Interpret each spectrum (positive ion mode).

{"Spectrum": 1, "PrecursorMz": 636.4597, "PrecursorCharge": "1+", "data": [[81.0700, 17, "C6H9+"], [83.0854, 12, "C6H11+"], [85.1011, 5, "C6H13+"], [95.0853, 21, "C7H11+"], [97.1011, 14, "C7H13+"], [109.1011, 16, "C8H13+"], [123.1168, 12, "C9H15+"], [495.4398, 100, "C31H59O4+"]]}
Interpretation: Lipid: PE 28:0 (C33H66NO8P, [M+H]+). RT = 5.7 min

{"Spectrum": 2, "PrecursorMz": 648.4600, "PrecursorCharge": "1+", "data": [[81.0699, 24, "C6H9+"], [83.0855, 14, "C6H11+"], [95.0853, 22, "C7H11+"], [97.1011, 14, "C7H13+"], [109.1010, 15, "C8H13+"], [121.1007, 8, "C9H13+"], [123.1167, 12, "C9H15+"], [135.1166, 8, "C10H15+"], [240.2331, 6, "C15H30NO+"], [507.4398, 100, "C32H59O4+"]]}
Interpretation: Level 3: PE 29:1 | C34H66NO8P | [M+H]+. RT = 5.7 min

{"Spectrum": 3, "PrecursorMz": 507.4401, "PrecursorCharge": "1+", "data": [[79.0544, 8, "C6H7+"], [81.0699, 56, "C6H9+"], [83.0855, 44, "C6H11+"], [85.1012, 7, "C6H13+"], [95.0854, 64, "C7H11+"], [97.1008, 38, "C7H13+"], [109.1010, 29, "C8H13+"], [123.1166, 29, "C9H15+"], [135.1170, 10, "C10H15+"], [507.4397, 100, "C32H59O4+ precursor"]]}
Interpretation: Ion formula C32H59O4+; adduct and structure open. Confidence 0.93. May be an in-source fragment of scan 2. RT = 5.7 min

{"Spectrum": 4, "PrecursorMz": 648.4628, "PrecursorCharge": "1+", "data": [[81.0700, 34, "C6H9+"], [83.0855, 13, "C6H11+"], [95.0854, 22, "C7H11+"], [97.1008, 13, "C7H13+"], [109.1013, 16, "C8H13+"], [121.1010, 11, "C9H13+"], [123.1166, 11, "C9H15+"], [149.1324, 7, "C11H17+"], [225.0915, 7, "C15H13O2+"], [507.4401, 100, "C32H59O4+"]]}
Interpretation: PE 29:1, C34H66NO8P, [M+H]+; phosphatidylethanolamine by its class-specific fragments. RT = 5.7 min

{"Spectrum": 5, "PrecursorMz": 444.2189, "PrecursorCharge": "1+", "data": [[120.0442, 14, "C7H6NO+"], [178.0316, 7, "C9H8NOS+"], [190.0318, 100, "C10H8NOS+"], [208.0424, 51, "C10H10NO2S+"], [249.1847, 3], [273.1849, 7, "C18H25O2+"], [426.2085, 53, "C25H32NO3S+"], [444.2188, 6, "C25H34NO4S+ precursor"]]}
Interpretation: C25H34NO4S+; most likely C25H33NO4S as [M+H]+. No structure assigned. Confidence 0.97. RT = 5.7 min

{"Spectrum": 6, "PrecursorMz": 696.4796, "PrecursorCharge": "1+", "data": [[81.0701, 13, "C6H9+"], [83.0855, 14, "C6H11+"], [95.0855, 14, "C7H11+"], [97.1012, 11, "C7H13+"], [109.1014, 12, "C8H13+"], [123.1168, 8, "C9H15+"], [135.1169, 5, "C10H15+"], [164.0078, 4], [507.4399, 100, "C32H59O4+"]]}
Interpretation: [M+NH4]+ of PG 29:1, C35H67O10P (rule-based lipid annotation). RT = 5.8 min

{"Spectrum": 7, "PrecursorMz": 636.4611, "PrecursorCharge": "1+", "data": [[81.0701, 15, "C6H9+"], [83.0855, 13, "C6H11+"], [85.1012, 7, "C6H13+"], [95.0855, 19, "C7H11+"], [97.1011, 13, "C7H13+"], [109.1010, 15, "C8H13+"], [111.1167, 4], [123.1168, 13, "C9H15+"], [495.4402, 100, "C31H59O4+"]]}
Interpretation: Fragments are those of a phosphatidylethanolamine. Mass fits PE 28:0, C33H66NO8P, as [M+H]+. RT = 5.8 min

{"Spectrum": 8, "PrecursorMz": 338.3413, "PrecursorCharge": "1+", "data": [[81.0699, 47, "C6H9+"], [83.0856, 67, "C6H11+"], [93.0697, 26, "C7H9+"], [95.0854, 44, "C7H11+"], [97.1012, 61, "C7H13+"], [135.1165, 43, "C10H15+"], [149.1330, 27, "C11H17+"], [303.3039, 34, "C22H39+"], [321.3151, 36, "C22H41O+"], [338.3409, 100, "C22H44NO+ precursor"]]}
Interpretation: Ion formula C22H44NO+; adduct and structure open. Class: Fatty Acyls. Confidence 1.00. RT = 5.8 min

{"Spectrum": 9, "PrecursorMz": 507.4404, "PrecursorCharge": "1+", "data": [[81.0700, 51, "C6H9+"], [83.0857, 29, "C6H11+"], [85.1009, 9, "C6H13+"], [95.0856, 41, "C7H11+"], [97.1011, 31, "C7H13+"], [109.1009, 39, "C8H13+"], [121.1009, 12, "C9H13+"], [123.1167, 22, "C9H15+"], [135.1163, 19, "C10H15+"], [507.4402, 100, "C32H59O4+ precursor"]]}
Interpretation: Ion formula C32H59O4+; adduct and structure open. Confidence 0.93. RT = 5.8 min

{"Spectrum": 10, "PrecursorMz": 696.4806, "PrecursorCharge": "1+", "data": [[81.0701, 21, "C6H9+"], [83.0856, 15, "C6H11+"], [95.0857, 15, "C7H11+"], [97.1012, 13, "C7H13+"], [109.1012, 13, "C8H13+"], [121.1012, 10, "C9H13+"], [123.1168, 19, "C9H15+"], [135.1166, 5, "C10H15+"], [271.2265, 4], [507.4406, 100, "C32H59O4+"]]}
Interpretation: Lipid: PG 29:1 (C35H67O10P, [M+NH4]+). RT = 5.9 min

{"Spectrum": 11, "PrecursorMz": 636.4598, "PrecursorCharge": "1+", "data": [[81.0700, 12, "C6H9+"], [83.0858, 15, "C6H11+"], [85.1012, 4], [95.0856, 16, "C7H11+"], [97.1012, 15, "C7H13+"], [109.1012, 16, "C8H13+"], [123.1169, 12, "C9H15+"], [240.2328, 3], [495.4402, 100, "C31H59O4+"]]}
Interpretation: PE 28:0, C33H66NO8P, [M+H]+; phosphatidylethanolamine by its class-specific fragments. RT = 5.9 min

{"Spectrum": 12, "PrecursorMz": 507.4405, "PrecursorCharge": "1+", "data": [[81.0700, 58, "C6H9+"], [83.0856, 45, "C6H11+"], [93.0695, 11, "C7H9+"], [95.0854, 65, "C7H11+"], [97.1011, 49, "C7H13+"], [109.1011, 39, "C8H13+"], [121.1012, 21, "C9H13+"], [123.1168, 31, "C9H15+"], [135.1169, 14, "C10H15+"], [507.4427, 100, "C32H59O4+ precursor"]]}
Interpretation: Ion formula C32H59O4+; adduct and structure open. Confidence 0.93. RT = 5.9 min

{"Spectrum": 13, "PrecursorMz": 696.4797, "PrecursorCharge": "1+", "data": [[81.0700, 20, "C6H9+"], [83.0856, 16, "C6H11+"], [95.0856, 15, "C7H11+"], [97.1013, 14, "C7H13+"], [109.1011, 19, "C8H13+"], [121.1014, 4, "C9H13+"], [123.1166, 13, "C9H15+"], [135.1169, 7, "C10H15+"], [271.2261, 9, "C16H31O3+"], [507.4401, 100, "C32H59O4+"]]}
Interpretation: PG 29:1, C35H67O10P, [M+NH4]+; phosphatidylglycerol (or its isomer BMP) by its class-specific fragments. RT = 6.0 min

{"Spectrum": 14, "PrecursorMz": 636.4597, "PrecursorCharge": "1+", "data": [[81.0699, 25, "C6H9+"], [83.0855, 15, "C6H11+"], [85.1011, 6, "C6H13+"], [95.0856, 23, "C7H11+"], [97.1011, 19, "C7H13+"], [109.1010, 16, "C8H13+"], [123.1167, 7, "C9H15+"], [340.9632, 3], [495.4408, 100, "C31H59O4+"], [601.6183, 4]]}
Interpretation: [M+H]+ of PE 28:0, C33H66NO8P (rule-based lipid annotation). RT = 6.0 min

{"Spectrum": 15, "PrecursorMz": 696.4792, "PrecursorCharge": "1+", "data": [[81.0700, 18, "C6H9+"], [83.0856, 10, "C6H11+"], [95.0852, 15, "C7H11+"], [97.1012, 12, "C7H13+"], [109.1011, 15, "C8H13+"], [123.1167, 9, "C9H15+"], [271.2274, 3], [507.4403, 100, "C32H59O4+"]]}
Interpretation: [M+NH4]+ of PG 29:1, C35H67O10P (rule-based lipid annotation). Only the total of carbons and double bonds is known. RT = 6.0 min

{"Spectrum": 16, "PrecursorMz": 507.4408, "PrecursorCharge": "1+", "data": [[81.0700, 58, "C6H9+"], [83.0855, 40, "C6H11+"], [93.0699, 10, "C7H9+"], [95.0855, 62, "C7H11+"], [97.1011, 32, "C7H13+"], [109.1012, 28, "C8H13+"], [121.1009, 23, "C9H13+"], [123.1167, 26, "C9H15+"], [135.1168, 9, "C10H15+"], [507.4406, 100, "C32H59O4+ precursor"]]}
Interpretation: Ion formula C32H59O4+; adduct and structure open. Confidence 0.93. RT = 6.1 min

{"Spectrum": 17, "PrecursorMz": 696.4776, "PrecursorCharge": "1+", "data": [[81.0701, 17, "C6H9+"], [83.0859, 12, "C6H11+"], [95.0855, 17, "C7H11+"], [97.1013, 13, "C7H13+"], [109.1009, 12, "C8H13+"], [121.1012, 4], [123.1166, 9, "C9H15+"], [237.2209, 4], [271.2253, 3], [507.4409, 100, "C32H59O4+"]]}
Interpretation: [M+NH4]+ of PG 29:1, C35H67O10P (rule-based lipid annotation). RT = 6.1 min

{"Spectrum": 18, "PrecursorMz": 584.5266, "PrecursorCharge": "1+", "data": [[81.0700, 11, "C6H9+"], [83.0856, 7, "C6H11+"], [95.0855, 13, "C7H11+"], [97.1009, 7, "C7H13+"], [109.1010, 7, "C8H13+"], [123.1165, 7, "C9H15+"], [135.1172, 3], [299.2574, 100, "C18H35O3+"], [325.2727, 18, "C20H37O3+"], [549.4866, 4, "C35H65O4+"]]}
Interpretation: Fragments are those of a diacylglycerol. Mass fits DG 15:0_17:1, C35H66O5, as [M+NH4]+. Chain lengths come from the fragments; sn-positions and double-bond positions are open. RT = 6.2 min

{"Spectrum": 19, "PrecursorMz": 696.4796, "PrecursorCharge": "1+", "data": [[81.0700, 11, "C6H9+"], [83.0856, 14, "C6H11+"], [95.0855, 15, "C7H11+"], [97.1012, 15, "C7H13+"], [109.1012, 7, "C8H13+"], [123.1165, 9, "C9H15+"], [135.1169, 3], [507.4401, 100, "C32H59O4+"]]}
Interpretation: Fragments are those of a phosphatidylglycerol (or its isomer BMP). Mass fits PG 29:1, C35H67O10P, as [M+NH4]+. RT = 6.2 min

{"Spectrum": 20, "PrecursorMz": 686.5572, "PrecursorCharge": "1+", "data": [[81.0701, 37, "C6H9+"], [95.0854, 56, "C7H11+"], [97.1011, 30, "C7H13+"], [109.1011, 32, "C8H13+"], [175.0596, 39, "C7H11O5+"], [299.2570, 77, "C18H35O3+"], [327.2894, 52, "C20H39O3+"], [399.2736, 91, "C22H39O6+"], [427.3054, 100, "C24H43O6+"], [551.5037, 95, "C35H67O4+"]]}
Interpretation: C39H76NO8+; most likely C39H72O8 as [M+NH4]+. No structure assigned. Confidence 0.99. RT = 6.3 min

{"Spectrum": 21, "PrecursorMz": 510.4514, "PrecursorCharge": "1+", "data": [[92.0705, 11, "C3H10NO2+"], [256.2267, 100, "C15H30NO2+"], [268.2277, 6, "C16H30NO2+"], [270.2440, 7], [274.2366, 13, "C15H32NO3+"]]}
Interpretation: Tentative composition C31H60NO4+. Confidence 0.83. RT = 6.3 min

{"Spectrum": 22, "PrecursorMz": 555.5091, "PrecursorCharge": "1+", "data": [[92.0705, 10, "C3H10NO2+"], [270.2421, 100, "C16H32NO2+"], [288.2522, 12, "C16H34NO3+"], [506.4556, 3]]}
Interpretation: Ion formula C33H67N2O4+; adduct and structure open. Confidence 0.91. RT = 6.4 min

{"Spectrum": 23, "PrecursorMz": 498.4512, "PrecursorCharge": "1+", "data": [[92.0705, 19, "C3H10NO2+"], [256.2267, 44, "C15H30NO2+"], [270.2421, 100, "C16H32NO2+"], [288.2523, 10, "C16H34NO3+"]]}
Interpretation: Ion formula C30H60NO4+; adduct and structure open. Confidence 1.00. RT = 6.5 min

{"Spectrum": 24, "PrecursorMz": 512.4667, "PrecursorCharge": "1+", "data": [[92.0705, 17, "C3H10NO2+"], [256.2268, 35, "C15H30NO2+"], [270.2422, 100, "C16H32NO2+"], [288.2513, 11, "C16H34NO3+"]]}
Interpretation: Tentative composition C31H62NO4+. Confidence 0.87. RT = 6.6 min

{"Spectrum": 25, "PrecursorMz": 542.4767, "PrecursorCharge": "1+", "data": [[81.0700, 16, "C6H9+"], [83.0856, 16, "C6H11+"], [95.0854, 15, "C7H11+"], [97.1012, 17, "C7H13+"], [109.1012, 12, "C8H13+"], [123.1169, 12, "C9H15+"], [135.1165, 8, "C10H15+"], [271.2262, 31, "C16H31O3+"], [311.2570, 20, "C19H35O3+"], [507.4400, 100, "C32H59O4+"]]}
Interpretation: Lipid: DG 13:0_16:1 (C32H60O5, [M+NH4]+). Chain lengths come from the fragments; sn-positions and double-bond positions are open. RT = 6.8 min

{"Spectrum": 26, "PrecursorMz": 526.4814, "PrecursorCharge": "1+", "data": [[92.0704, 11, "C3H10NO2+"], [256.2270, 9, "C15H30NO2+"], [270.2423, 100, "C16H32NO2+"], [288.2530, 15, "C16H34NO3+"]]}
Interpretation: Ion formula C32H64NO4+; adduct and structure open. Confidence 1.00. RT = 6.9 min

{"Spectrum": 27, "PrecursorMz": 568.4943, "PrecursorCharge": "1+", "data": [[81.0699, 16, "C6H9+"], [83.0855, 4, "C6H11+"], [85.1011, 5, "C6H13+"], [95.0854, 30, "C7H11+"], [109.1015, 8, "C8H13+"], [217.1956, 5, "C16H25+"], [282.2792, 20, "C18H36NO+"], [299.2573, 100, "C18H35O3+"], [309.2424, 13, "C19H33O3+"], [537.5343, 4]]}
Interpretation: Level 3: DG 15:0_16:2 | C34H62O5 | [M+NH4]+. RT = 7.1 min

{"Spectrum": 28, "PrecursorMz": 556.4930, "PrecursorCharge": "1+", "data": [[81.0700, 21, "C6H9+"], [83.0857, 22, "C6H11+"], [95.0854, 25, "C7H11+"], [97.1012, 25, "C7H13+"], [109.1012, 21, "C8H13+"], [121.1010, 11, "C9H13+"], [123.1165, 10, "C9H15+"], [271.2261, 100, "C16H31O3+"], [325.2729, 64, "C20H37O3+"], [521.4560, 60, "C33H61O4+"]]}
Interpretation: diacylglycerol; DG 13:0_17:1; C33H62O5; [M+NH4]+. Chain lengths come from the fragments; sn-positions and double-bond positions are open. RT = 7.1 min

{"Spectrum": 29, "PrecursorMz": 663.4539, "PrecursorCharge": "1+", "data": [[327.0769, 33, "C18H16O4P+"], [383.1403, 50, "C22H24O4P+"], [439.2025, 65, "C26H32O4P+"], [495.2648, 100, "C30H40O4P+"], [551.3270, 48, "C34H48O4P+"], [607.3903, 30, "C38H56O4P+"]]}
Interpretation: Ion formula C42H64O4P+; adduct and structure open. Class: Organic phosphoric acids and derivatives. Confidence 0.99. RT = 7.5 min

{"Spectrum": 30, "PrecursorMz": 570.5089, "PrecursorCharge": "1+", "data": [[81.0700, 20, "C6H9+"], [83.0857, 21, "C6H11+"], [95.0855, 24, "C7H11+"], [97.1010, 17, "C7H13+"], [109.1011, 12, "C8H13+"], [111.1170, 10, "C8H15+"], [121.1010, 6, "C9H13+"], [299.2570, 100, "C18H35O3+"], [311.2571, 89, "C19H35O3+"], [535.4710, 54, "C34H63O4+"]]}
Interpretation: Level 3: DG 15:0_16:1 | C34H64O5 | [M+NH4]+. RT = 7.6 min

{"Spectrum": 31, "PrecursorMz": 663.4534, "PrecursorCharge": "1+", "data": [[327.0775, 27], [383.1404, 43, "C22H24O4P+"], [439.2024, 60, "C26H32O4P+"], [495.2651, 100, "C30H40O4P+"], [551.3275, 51, "C34H48O4P+"], [607.3899, 29, "C38H56O4P+"], [663.4518, 5, "C42H64O4P+ precursor"]]}
Interpretation: Putatively Tris(2,4-di-tert-butylphenyl)phosphate (C42H63O4P, [M+H]+): CC(C)(C)c1ccc(OP(=O)(Oc2ccc(C(C)(C)C)cc2C(C)(C)C)Oc2ccc(C(C)(C)C)cc2C(C)(C)C)c(C(C)(C)C)c1. RT = 7.6 min

{"Spectrum": 32, "PrecursorMz": 684.4779, "PrecursorCharge": "1+", "data": [[81.0699, 22, "C6H9+"], [83.0856, 18, "C6H11+"], [85.1010, 5, "C6H13+"], [95.0855, 27, "C7H11+"], [97.1012, 22, "C7H13+"], [109.1008, 21, "C8H13+"], [111.1169, 5, "C8H15+"], [123.1168, 15, "C9H15+"], [299.2574, 7, "C18H35O3+"], [495.4395, 100, "C31H59O4+"]]}
Interpretation: Lipid: PG 28:0 (C34H67O10P, [M+NH4]+). RT = 7.7 min

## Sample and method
Sample origin: Bacillus cereus
MS platform: Q Exactive
Preparation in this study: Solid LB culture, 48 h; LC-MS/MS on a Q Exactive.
Time: 48 h
Medium: LB agar
Strain: AH187
Genotype: cesPT mutant
Data set: Baccereus
